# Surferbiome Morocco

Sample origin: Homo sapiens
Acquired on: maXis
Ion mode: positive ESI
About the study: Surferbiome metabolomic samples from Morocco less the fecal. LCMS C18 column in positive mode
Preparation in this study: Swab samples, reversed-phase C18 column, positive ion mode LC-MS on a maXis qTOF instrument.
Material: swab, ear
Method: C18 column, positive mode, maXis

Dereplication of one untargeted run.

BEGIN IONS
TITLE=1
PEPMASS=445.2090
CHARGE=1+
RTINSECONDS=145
105.071 8 C8H9+
111.047 7
132.103 8
155.108 7
159.084 8
175.077 12 C11H11O2+
189.090 8
201.132 8
217.124 10 C14H17O2+
247.136 23 C15H19O3+ loss of C6H14O7
248.136 7
265.147 100 C15H21O4+ loss of C6H12O6
266.149 24
283.165 10
END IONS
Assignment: Level 3: C21H32O10 | [M+H]+ | CC(C=CC1(O)C2(C)COC1(C)CC(OC1OC(CO)C(O)C(O)C1O)C2)=CC(=O)O or isomer. Belongs to Prenol lipids.

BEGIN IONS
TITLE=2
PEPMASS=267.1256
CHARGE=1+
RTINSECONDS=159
129.070 3
157.066 9 C11H9O+ loss of C3H10O4
159.083 6 C11H11O+ loss of C3H8O4
161.099 4
170.078 3
187.077 10 C12H11O2+ loss of C2H8O3
189.095 5 C12H13O2+ loss of C2H6O3
204.079 6
205.087 3
216.081 3
219.104 6 C13H15O3+ loss of CH4O2
231.122 4
249.115 100 C14H17O4+ loss of H2O
250.119 17
END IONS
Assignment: The ion is C14H19O5+. (p = 1.00)

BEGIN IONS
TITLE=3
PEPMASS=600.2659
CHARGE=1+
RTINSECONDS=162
133.047 3
167.074 4
184.072 3
205.087 4
217.084 4
231.104 6 C14H15O3+
239.128 3
249.115 100 C14H17O4+
250.118 13
251.131 9 C14H19O4+
267.125 33 C14H19O5+
268.126 8
283.154 6
292.129 3
END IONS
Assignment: C28H38O13, [M+NH4]+: Lyoniresinol 9'-glucoside or an isomer (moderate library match). c12c(cc(OC)c(O)c1OC)CC(CO)C(COC1OC(CO)C(O)C(O)C1O)C2c1cc(OC)c(O)c(OC)c1 Ambiguous: COc1cc(C2c3c(cc(OC)c(O)c3OC)CC(COC3OC(CO)C(O)C(O)C3O)C2CO)cc(OC)c1O fits too. Compound class: Lignans, neolignans and related compounds / Lignan glycosides.

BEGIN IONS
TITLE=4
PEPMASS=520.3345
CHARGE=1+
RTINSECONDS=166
89.061 14 C4H9O2+
131.069 7
133.089 37 C6H13O3+
177.116 28
189.099 6
219.104 16 C13H15O3+
237.113 10 C13H17O4+
309.138 7
459.275 7
503.307 68 C22H47O12+ loss of NH3
504.311 24
505.311 8
506.303 5
520.334 100 precursor
END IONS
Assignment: The ion is C22H50NO12+. Class: Organooxygen compounds. (p = 1.00)

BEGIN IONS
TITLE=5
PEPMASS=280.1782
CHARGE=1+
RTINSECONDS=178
97.103 15
107.087 3 C8H11+ loss of C4H15NO6
109.104 6
125.099 23 C8H13O+ loss of C4H13NO5
126.103 5
171.104 37 C9H15O3+ loss of C3H11NO3
172.110 8
189.115 14
227.063 4
227.131 83 C12H19O4+ loss of 2 H2O + NH3
228.132 16
245.141 100 C12H21O5+ loss of H2O + NH3
246.144 27
263.150 10
END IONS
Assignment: Tentative: MG 9:1;O2 (C12H22O6, [M+NH4]+). Compound class: monoacylglycerol.

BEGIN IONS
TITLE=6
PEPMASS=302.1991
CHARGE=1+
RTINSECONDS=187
127.082 16
149.099 8 C10H13O+ loss of C5H15NO4
183.104 8 C10H15O3+ loss of C5H13NO2
191.108 13 C12H15O2+ loss of C3H13NO3
207.139 12 C13H19O2+ loss of C2H9NO3
209.119 19 C12H17O3+ loss of C3H11NO2
217.093 8
231.140 12 C15H19O2+ loss of H9NO3
245.072 8
249.151 14 C15H21O3+ loss of 2 H2O + NH3
250.155 7
267.162 100 C15H23O4+ loss of H2O + NH3
268.162 11
269.178 10
END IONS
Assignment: The ion is C15H28NO5+. (p = 0.93)

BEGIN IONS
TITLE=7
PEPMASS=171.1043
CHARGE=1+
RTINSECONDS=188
83.087 35 C6H11+ loss of C3H4O3
91.057 12 C7H7+ loss of C2H8O3
97.103 79 C7H13+ loss of C2H2O3
99.044 9 C5H7O2+ loss of C4H8O
107.088 18
125.099 100 C8H13O+ loss of CH2O2
126.100 15
135.085 15
136.086 8
143.109 17 C8H15O2+ loss of CO
151.075 7
153.095 21
153.122 8
171.104 44 precursor
END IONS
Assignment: The ion is C9H15O3+. (p = 0.98).
Structure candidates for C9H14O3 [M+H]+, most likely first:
  3-butyl-3-methyloxolane-2,5-dione, CCCCC1(C)CC(=O)OC1=O (0.05)
  3,3,4,4-tetramethyloxane-2,6-dione, CC1(C)CC(=O)OC(=O)C1(C)C (0.05)
  3-methyl-3-propyloxane-2,6-dione, CCCC1(C)CCC(=O)OC1=O (0.03)
  none of these (0.87)

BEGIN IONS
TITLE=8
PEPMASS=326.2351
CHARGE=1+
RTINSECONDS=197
105.072 35 C8H9+
109.101 36 C8H13+
125.098 48 C8H13O+
141.094 33 C8H13O2+ loss of C10H19NO2
153.104 38
163.078 32 C10H11O2+ loss of C8H21NO2
167.105 32
223.137 33
251.203 80 C16H27O2+ loss of C2H5NO2
289.184 60
291.201 100 C18H27O3+ loss of H2O + NH3
308.224 56 C18H30NO3+ loss of H2O
309.211 33 C18H29O4+ loss of NH3
326.237 55 precursor
END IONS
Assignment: The ion is C18H32NO4+. (p = 0.93)

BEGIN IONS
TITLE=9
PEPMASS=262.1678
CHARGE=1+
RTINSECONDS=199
107.087 10 C8H11+ loss of C4H13NO5
111.046 18 C6H7O2+ loss of C6H17NO3
121.105 12
163.114 23 C11H15O+ loss of CH9NO4
181.125 28 C11H17O2+ loss of CH7NO3
187.138 22
191.109 29 C12H15O2+ loss of H9NO3
192.114 11
209.120 52 C12H17O3+ loss of 2 H2O + NH3
227.130 100 C12H19O4+ loss of H2O + NH3
228.132 24
229.134 13
243.160 18
245.145 11
END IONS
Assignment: The ion is C12H24NO5+. (p = 0.91)

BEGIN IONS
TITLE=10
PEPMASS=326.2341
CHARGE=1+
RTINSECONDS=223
91.056 39 C7H7+
109.067 44 C7H9O+
123.082 26 C8H11O+
125.099 35
143.108 25 C8H15O2+ loss of C10H17NO2
147.121 25
153.093 34 C9H13O2+ loss of C9H19NO2
183.102 26 C10H15O3+ loss of C8H17NO
209.156 34 C13H21O2+ loss of C5H11NO2
215.181 29 C16H23+ loss of C2H9NO4
233.196 37
251.202 36 C16H27O2+ loss of C2H5NO2
308.225 100 C18H30NO3+ loss of H2O
309.206 26 C18H29O4+ loss of NH3
END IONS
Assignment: The ion is C18H32NO4+. (p = 0.93)

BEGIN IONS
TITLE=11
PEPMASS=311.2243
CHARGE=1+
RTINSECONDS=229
85.065 20 C5H9O+
107.087 23 C8H11+
109.067 18 C7H9O+
109.103 20 C8H13+
127.115 31
155.109 45 C9H15O2+ loss of C9H16O2
193.161 31 C13H21O+ loss of C5H10O3
209.118 26 C12H17O3+ loss of C6H14O
211.172 100 C13H23O2+ loss of C5H8O2
275.202 48 C18H27O2+ loss of 2 H2O
293.212 99 C18H29O3+ loss of H2O
294.214 18
295.193 21 C17H27O4+ loss of CH4
311.225 55 precursor
END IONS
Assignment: The ion is C18H31O4+. (p = 0.99)

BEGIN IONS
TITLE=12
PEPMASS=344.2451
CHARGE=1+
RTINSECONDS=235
105.035 35 C7H5O+
151.077 15 C9H11O2+ loss of C9H23NO3
163.078 100 C10H11O2+ loss of C8H23NO3
164.080 22
169.124 16 C10H17O2+ loss of C8H17NO3
251.204 18 C16H27O2+ loss of C2H7NO3
308.226 27 C18H30NO3+ loss of 2 H2O
310.242 39
311.225 28
326.237 58 C18H32NO4+ loss of H2O
327.191 16
327.218 19 C18H31O5+ loss of NH3
328.252 19
344.247 15 precursor
END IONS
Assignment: Best ion formula, uncertain: C18H34NO5+. (p = 0.82).
Structure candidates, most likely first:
  Broussonetine E, O=C(CCCO)CCCCCCCCC(O)C1NC(CO)C(O)C1O as [M+H-H2O]+ (0.10)
  O=C(CCCCO)CCCCC=CCCC1NC(CO)C(O)C1O as [M+H]+ (0.04)
  none of these (0.86)

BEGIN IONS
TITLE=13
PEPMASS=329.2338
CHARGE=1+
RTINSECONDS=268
107.088 30
123.084 35
125.100 21
149.062 100 C9H9O2+ loss of C9H24O3
167.107 29 C10H15O2+ loss of C8H18O3
171.107 22
173.117 19 C9H17O3+ loss of C9H16O2
193.125 38
211.136 85 C12H19O3+ loss of C6H14O2
277.216 20
293.214 71 C18H29O3+ loss of 2 H2O
295.228 41
311.224 62 C18H31O4+ loss of H2O
313.241 22
END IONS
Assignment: Best ion formula, uncertain: C18H33O5+. (p = 0.87)

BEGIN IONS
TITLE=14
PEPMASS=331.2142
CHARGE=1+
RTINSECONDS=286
97.067 5 C6H9O+
98.109 4
105.036 15 C7H5O+
107.087 4
125.099 15 C8H13O+
143.109 4
149.062 100 C9H9O2+ loss of C8H22O4
150.065 8
153.094 3
155.111 4
171.104 14 C9H15O3+ loss of C8H16O3
189.115 23 C9H17O4+ loss of C8H14O2
298.159 5
313.203 12 C17H29O5+ loss of H2O
END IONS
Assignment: Best ion formula, uncertain: C17H31O6+. (p = 0.70).
Structure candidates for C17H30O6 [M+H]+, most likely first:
  O=C(O)CCCCCCCOC(=O)CCCCCCCC(=O)O (in silico) (0.10)
  none of these (0.90)

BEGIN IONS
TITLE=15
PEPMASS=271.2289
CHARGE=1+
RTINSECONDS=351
95.088 49 C7H11+ loss of C9H20O3
97.103 30 C7H13+ loss of C9H18O3
109.103 63 C8H13+ loss of C8H18O3
135.118 32 C10H15+ loss of C6H16O3
137.134 80 C10H17+ loss of C6H14O3
139.115 47 C9H15O+ loss of C7H16O2
139.150 27 C10H19+ loss of C6H12O3
151.151 42 C11H19+ loss of C5H12O3
175.153 28
217.199 99 C16H25+ loss of 3 H2O
235.207 100 C16H27O+ loss of 2 H2O
236.211 29
253.220 45 C16H29O2+ loss of H2O
271.229 97 precursor
END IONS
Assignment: The ion is C16H31O3+. (p = 0.98)

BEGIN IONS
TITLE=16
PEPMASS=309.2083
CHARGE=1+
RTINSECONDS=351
95.087 10 C7H11+
107.087 20 C8H11+
165.094 40 C10H13O2+ loss of C8H16O2
171.102 17 C9H15O3+ loss of C9H14O
177.127 11 C12H17O+ loss of C6H12O3
179.108 25 C11H15O2+ loss of C7H14O2
193.124 42 C12H17O2+ loss of C6H12O2
194.124 11
247.208 13 C17H27O+ loss of CH2O3
263.202 26 C17H27O2+ loss of CH2O2
291.197 100 C18H27O3+ loss of H2O
292.198 18
293.212 23
309.209 14
END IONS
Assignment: The ion is C18H29O4+. (p = 1.00)

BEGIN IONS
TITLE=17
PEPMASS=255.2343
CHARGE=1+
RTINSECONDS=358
81.071 36 C6H9+ loss of C10H22O2
97.103 45 C7H13+ loss of C9H18O2
125.100 35
135.118 44 C10H15+ loss of C6H16O2
143.107 55 C8H15O2+ loss of C8H16
149.133 38
155.142 46
157.123 46 C9H17O2+ loss of C7H14
167.144 59 C11H19O+ loss of C5H12O
177.169 35
219.212 100 C16H27+ loss of 2 H2O
220.222 34
237.223 43 C16H29O+ loss of H2O
255.234 41 precursor
END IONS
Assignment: The ion is C16H31O2+. (p = 0.99)

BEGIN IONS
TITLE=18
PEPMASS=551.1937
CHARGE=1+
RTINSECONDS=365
105.037 9
107.085 4 C8H11+
149.063 100 C9H9O2+
150.067 11
151.070 5
163.077 8 C10H11O2+
164.079 6
193.089 29 C11H13O3+
194.092 8
205.162 4
341.105 9 C19H17O6+
367.222 4
451.323 3
530.349 4
END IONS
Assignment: Ion C30H31O10+, likely [M+H]+ of C30H30O10; structure open. Class: Benzene and substituted derivatives. (p = 0.93).
Structure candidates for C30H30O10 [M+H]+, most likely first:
  O=C(OCCOCCOC(=O)c1ccccc1C(=O)OCCOCCOC(=O)c1ccccc1)c1ccccc1 (in silico) (0.22)
  none of these (0.78)

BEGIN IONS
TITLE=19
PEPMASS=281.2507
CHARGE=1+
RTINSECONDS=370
95.088 25 C7H11+ loss of C11H22O2
97.102 77 C7H13+ loss of C11H20O2
109.104 25
111.119 43 C8H15+ loss of C10H18O2
125.134 33 C9H17+ loss of C9H16O2
147.119 26 C11H15+ loss of C7H18O2
151.114 25 C10H15O+ loss of C8H18O
165.132 31
207.176 23 C14H23O+ loss of C4H10O
221.228 27 C16H29+ loss of C2H4O2
245.230 55 C18H29+ loss of 2 H2O
263.239 100 C18H31O+ loss of H2O
264.244 23
281.250 31 precursor
END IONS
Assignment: Ion C18H33O2+, likely [M+H]+ of C18H32O2; structure open. (p = 0.92)

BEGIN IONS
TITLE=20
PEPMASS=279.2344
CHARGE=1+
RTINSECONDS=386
93.072 15 C7H9+ loss of C11H22O2
95.087 37 C7H11+ loss of C11H20O2
97.103 19 C7H13+ loss of C11H18O2
105.072 17 C8H9+ loss of C10H22O2
107.090 16
109.105 19
135.083 17 C9H11O+ loss of C9H20O
135.119 21 C10H15+ loss of C8H16O2
137.136 20
153.130 69 C10H17O+ loss of C8H14O
167.107 19 C10H15O2+ loss of C8H16
233.230 21 C17H29+ loss of CH2O2
261.223 23 C18H29O+ loss of H2O
279.234 100 precursor
END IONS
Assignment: The ion is C18H31O2+. (p = 1.00)
